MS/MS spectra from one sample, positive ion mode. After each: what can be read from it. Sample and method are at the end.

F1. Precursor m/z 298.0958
119.0343 100 C5H3N4+ (loss of C6H13NO3S)
92.0247 23 C4H2N3+
61.0103 22 C2H5S+
67.0279 20 C3H3N2+
136.0623 16 C5H6N5+ protonated adenine
55.0278 8 C2H3N2+
94.0396 8 C4H4N3+
65.0128 7 C3HN2+
120.0349 6
75.0262 6 C3H7S+
109.0494 6 C4H5N4+ (loss of C7H11NO3S)
82.0389 5 C3H4N3+
80.0237 4
137.0623 3
Annotation: C11H15N5O3S, seen as [M+H]+. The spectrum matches 5'-methylthioadenosine, CSCC1OC(n2cnc3c(N)ncnc32)C(O)C1O (MSI level 2). tR 0.8 min.

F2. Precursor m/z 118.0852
51.0222 100 C4H3+ (loss of CH9NO2)
58.0638 96 C3H8N+ (loss of C2H4O2)
52.0177 64 C3H2N+ (loss of C2H10O2)
53.0118 46
74.0112 39
89.0367 27
64.0048 24
66.0174 17
62.0120 16
75.9904 10
55.9334 10
65.0098 6
53.0368 4
Annotation: Ion formula C5H12NO2+; adduct and structure open. (p = 1.00). tR 0.8 min.

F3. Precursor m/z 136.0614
65.0133 100 C3HN2+ (loss of C2H5N3)
53.0124 54 C2HN2+ (loss of C3H5N3)
55.9315 21
77.0137 19 C4HN2+ (loss of CH5N3)
66.0175 16
55.0275 14 C2H3N2+ (loss of C3H3N3)
65.0398 12
52.0117 10
50.0143 10
51.0199 10
67.0289 9 C3H3N2+ (loss of C2H3N3)
92.0475 6
53.9387 5
53.0368 3
Annotation: Ion formula C5H6N5+; adduct and structure open. (p = 1.00). tR 0.8 min.

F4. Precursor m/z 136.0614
65.0132 100 C3HN2+ (loss of C2H5N3)
53.0145 17 C2HN2+ (loss of C3H5N3)
55.0273 13 C2H3N2+ (loss of C3H3N3)
77.0128 12 C4HN2+ (loss of CH5N3)
66.0206 10
67.0276 8 C3H3N2+ (loss of C2H3N3)
55.9311 5
95.0638 3
53.0393 2
66.0370 2
Annotation: Tentative: Adenine (C5H5N5, [M+H]+), Nc1nc[nH]c2ncnc1-2, or a close isomer. May be an in-source fragment of F1. tR 0.8 min.

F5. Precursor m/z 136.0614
65.0134 100 C3HN2+ (loss of C2H5N3)
55.0275 19 C2H3N2+ (loss of C3H3N3)
54.0153 16
68.0249 13
53.0123 11 C2HN2+ (loss of C3H5N3)
77.0095 10
67.0499 9
67.0252 7
78.0324 2
Annotation: Ion formula C5H6N5+; adduct and structure open. (p = 1.00). tR 0.8 min.

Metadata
Organism: Antarctic bacteria
Acquired on: Agilent QTOF
Treatment: sodium nitroprusside (SNP)
Medium: M2
Data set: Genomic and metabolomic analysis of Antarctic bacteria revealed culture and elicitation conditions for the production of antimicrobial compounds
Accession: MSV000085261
